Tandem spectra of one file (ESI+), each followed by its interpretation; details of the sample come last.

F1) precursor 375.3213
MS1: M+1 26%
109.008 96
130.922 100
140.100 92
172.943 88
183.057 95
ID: No annotation. tR 6.5 min. CE 50.

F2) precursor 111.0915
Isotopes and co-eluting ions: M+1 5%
42.034 1 C2H4N+
43.054 1 C3H7+
70.065 20 C4H8N+
111.092 100 C6H11N2+ (precursor)
ID: Ion formula C6H11N2+; adduct and structure open. tR 6.5 min. CE 50.

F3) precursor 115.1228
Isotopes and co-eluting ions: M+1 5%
52.996 6
55.054 29 C4H7+
70.065 39 C4H8N+
72.081 100 C4H10N+
87.092 14 C4H11N2+
115.123 12 C6H15N2+ (precursor)
ID: C6H15N2+; most likely C6H14N2 as [M+H]+. No structure assigned. tR 6.5 min. CE 50.
Possible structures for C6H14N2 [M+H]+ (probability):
- 2,4,5-trimethylimidazolidine, CC1NC(C)C(C)N1 0.05
- 2-methyl-1,3-diazepane, CC1NCCCCN1 0.04
- N'-ethenylbutane-1,4-diamine, C=CNCCCCN 0.04
- 2-(aziridin-1-yl)-2-methylpropan-1-amine, CC(C)(CN)N1CC1 0.03
- other 0.84

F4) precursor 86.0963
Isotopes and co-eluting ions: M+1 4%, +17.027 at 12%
44.049 57 C2H6N+
47.039 18
69.070 25 C5H9+
86.096 100 C5H12N+ (precursor)
ID: Ion formula C5H12N+; adduct and structure open. May be an in-source fragment. tR 6.5 min. CE 50.

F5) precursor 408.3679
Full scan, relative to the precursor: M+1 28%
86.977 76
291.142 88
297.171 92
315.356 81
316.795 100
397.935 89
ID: Not annotated. tR 6.5 min. CE 50.

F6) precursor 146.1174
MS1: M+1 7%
43.018 22 C2H3O+
45.033 10 C2H5O+
60.081 53 C3H10N+
87.044 100 C4H7O2+
146.118 98 C7H16NO2+ (precursor)
ID: Ion formula C7H16NO2+; adduct and structure open. tR 6.5 min. CE 50.

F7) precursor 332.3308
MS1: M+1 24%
58.065 40 C3H8N+
91.054 100 C7H7+
240.269 24 C16H34N+
332.331 77 C23H42N+ (precursor)
ID: [M]+ of C23H42N: Benzyl-dimethyl-tetradecylammonium, CCCCCCCCCCCCCC[N+](C)(C)Cc1ccccc1, or an isomer much like it. Likely class: Benzene and substituted derivatives. tR 6.6 min. CE 50.
Possible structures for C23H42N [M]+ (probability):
- Benzyl-dimethyl-tetradecylammonium, CCCCCCCCCCCCCC[N+](C)(C)Cc1ccccc1 0.97
- other 0.03

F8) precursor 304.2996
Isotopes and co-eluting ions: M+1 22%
58.065 37 C3H8N+
91.054 100 C7H7+
212.237 24 C14H30N+
304.300 52 C21H38N+ (precursor)
ID: Ion formula C21H38N+; adduct and structure open. Likely class: Benzene and substituted derivatives. tR 6.6 min. CE 50.

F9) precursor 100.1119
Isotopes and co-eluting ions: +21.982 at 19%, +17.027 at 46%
55.054 31 C4H7+
59.938 8
59.960 7
83.086 10 C6H11+
100.112 100 C6H14N+ (precursor)
ID: Ion formula C6H14N+; adduct and structure open. tR 6.6 min. CE 50.

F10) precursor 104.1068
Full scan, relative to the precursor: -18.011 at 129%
58.065 17 C3H8N+
60.081 13 C3H10N+
65.031 6
104.107 100 C5H14NO+ (precursor)
ID: Ion formula C5H14NO+; adduct and structure open. Likely class: Organonitrogen compounds. tR 6.6 min. CE 50.

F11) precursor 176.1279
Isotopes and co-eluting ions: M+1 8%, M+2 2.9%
45.033 25 C2H5O+
58.065 19 C3H8N+
60.077 5
60.081 21 C3H10N+
71.049 7 C4H7O+
85.028 9 C4H5O2+
100.112 18 C6H14N+
117.055 20 C5H9O3+
119.116 5
144.102 10 C7H14NO2+
176.128 100 C8H18NO3+ (precursor)
ID: Ion formula C8H18NO3+; adduct and structure open. tR 6.6 min. CE 50.
Possible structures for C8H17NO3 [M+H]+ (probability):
- (2-carboxy-3-methoxypropyl)-trimethylazanium, COCC(C[N+](C)(C)C)C(=O)[O-] 0.30
- other 0.70

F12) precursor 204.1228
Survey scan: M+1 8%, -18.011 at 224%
60.081 12 C3H10N+
85.028 100 C4H5O2+
145.050 7 C6H9O4+
168.105 6
198.076 5
204.123 12 C9H18NO4+ (precursor)
ID: Ion formula C9H18NO4+; adduct and structure open. tR 6.6 min. CE 50.

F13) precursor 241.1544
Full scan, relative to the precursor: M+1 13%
58.065 24 C3H8N+
70.065 3 C4H8N+
84.081 9 C5H10N+
98.096 2 C6H12N+
128.107 4 C7H14NO+
144.102 1 C7H14NO2+
196.097 5 C10H14NO3+
241.155 100 C12H21N2O3+ (precursor)
ID: Ion formula C12H21N2O3+; adduct and structure open. Likely class: Carboxylic acids and derivatives. tR 6.6 min. CE 50.
Possible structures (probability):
- N,N-dimethyl-prolyl-proline, C[N+]1(C)CCCC1C(=O)N1CCCC1C(=O)O as [M]+ 0.30
- CN(C)CCC=CC(=O)N1CCCC1C(=O)O as [M+H]+ (in silico) 0.03
- other 0.67

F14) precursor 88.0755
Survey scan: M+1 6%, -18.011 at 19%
43.018 23 C2H3O+
43.054 7 C3H7+
70.065 48 C4H8N+
88.076 100 C4H10NO+ (precursor)
ID: C4H10NO+; most likely C4H9NO as [M+H]+. No structure assigned. tR 6.6 min. CE 50.
Possible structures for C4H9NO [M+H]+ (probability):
- 3-aminobutan-2-one, CC(=O)C(C)N 0.19
- other 0.81

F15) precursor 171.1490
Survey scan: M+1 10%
46.065 85 C2H8N+
55.054 40 C4H7+
72.044 100 C3H6NO+
89.071 48 C3H9N2O+
171.150 54 C9H19N2O+ (precursor)
ID: C9H19N2O+; most likely C9H18N2O as [M+H]+. No structure assigned. Likely class: Organic carbonic acids and derivatives. tR 6.6 min. CE 50.
Possible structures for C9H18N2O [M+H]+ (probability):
- 3-Cyclohexyl-1,1-dimethylurea, CN(C)C(=O)NC1CCCCC1 0.31
- other 0.69

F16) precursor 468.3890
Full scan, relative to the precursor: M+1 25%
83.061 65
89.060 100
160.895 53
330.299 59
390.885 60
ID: Not annotated. tR 6.6 min. CE 50.

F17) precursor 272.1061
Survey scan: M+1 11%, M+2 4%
60.081 20 C3H10N+
68.101 13
84.003 14
107.061 51 C6H7N2+
117.998 16
125.017 41 C5H5N2S+
126.025 28 C5H6N2S+•
144.015 12
169.043 100 C7H9N2OS+
228.116 40 C10H18N3OS+
ID: Ion formula C11H18N3O3S+; adduct and structure open. Likely class: Carboxylic acids and derivatives. tR 6.6 min. CE 50.

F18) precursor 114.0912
44.049 100 C2H6N+
71.069 7
72.081 19 C4H10N+
78.995 5
86.071 9
114.092 21 C6H12NO+ (precursor)
ID: Ion formula C6H12NO+; adduct and structure open. tR 6.6 min. CE 50.

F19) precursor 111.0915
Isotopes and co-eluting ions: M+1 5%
42.034 1 C2H4N+
70.065 18 C4H8N+
111.092 100 C6H11N2+ (precursor)
ID: Ion formula C6H11N2+; adduct and structure open. tR 6.6 min. CE 50.

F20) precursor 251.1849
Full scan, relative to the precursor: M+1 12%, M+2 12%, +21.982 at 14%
50.919 44
59.049 100 C3H7O+
67.034 36
ID: Ion formula C12H27O5+; adduct and structure open. tR 6.6 min. CE 50.
Possible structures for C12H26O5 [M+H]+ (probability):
- Tetrapropylene glycol, CC(O)COC(C)COC(C)COC(C)CO 0.28
- CC(O)COC(C)COCC(C)OCC(C)O 0.04
- other 0.68

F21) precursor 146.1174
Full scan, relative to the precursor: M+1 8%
43.018 22 C2H3O+
45.033 10 C2H5O+
60.081 50 C3H10N+
86.060 7 C4H8NO+
87.044 100 C4H7O2+
146.117 89 C7H16NO2+ (precursor)
ID: Ion formula C7H16NO2+; adduct and structure open. tR 6.6 min. CE 50.

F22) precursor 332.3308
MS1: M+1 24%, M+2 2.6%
58.065 41 C3H8N+
91.054 100 C7H7+
240.268 25 C16H34N+
332.331 62 C23H42N+ (precursor)
ID: [M]+ of C23H42N: Benzyl-dimethyl-tetradecylammonium, CCCCCCCCCCCCCC[N+](C)(C)Cc1ccccc1, or an isomer much like it. tR 6.6 min. CE 50.
Possible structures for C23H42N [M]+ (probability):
- Benzyl-dimethyl-tetradecylammonium, CCCCCCCCCCCCCC[N+](C)(C)Cc1ccccc1 0.97
- other 0.03

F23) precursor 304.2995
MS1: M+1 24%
58.065 39 C3H8N+
91.054 100 C7H7+
212.237 27 C14H30N+
304.300 64 C21H38N+ (precursor)
ID: [M]+ of C21H38N: Benzododecinium, CCCCCCCCCCCC[N+](C)(C)Cc1ccccc1, or an isomer much like it. Likely class: Benzene and substituted derivatives. tR 6.6 min. CE 50.
Possible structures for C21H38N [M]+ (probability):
- Benzododecinium, CCCCCCCCCCCC[N+](C)(C)Cc1ccccc1 0.97
- other 0.03

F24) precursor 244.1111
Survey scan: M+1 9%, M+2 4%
60.081 24 C3H10N+
74.919 15
126.025 50 C5H6N2S+•
141.048 100 C6H9N2S+
200.121 24 C9H18N3S+
ID: Ion formula C10H18N3O2S+; adduct and structure open. Likely class: Carboxylic acids and derivatives. tR 6.6 min. CE 50.

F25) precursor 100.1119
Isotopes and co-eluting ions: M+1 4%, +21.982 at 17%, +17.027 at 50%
42.913 6
55.054 25 C4H7+
83.086 16 C6H11+
100.112 100 C6H14N+ (precursor)
ID: Ion formula C6H14N+; adduct and structure open. tR 6.6 min. CE 50.

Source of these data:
Organism or sample type: Homo sapiens (uninfected)
MS platform: Thermo Orbitrap Exploris 240
Dose: 41 µM
Health: uninfected
Material: red blood cells
Time: 12 h
This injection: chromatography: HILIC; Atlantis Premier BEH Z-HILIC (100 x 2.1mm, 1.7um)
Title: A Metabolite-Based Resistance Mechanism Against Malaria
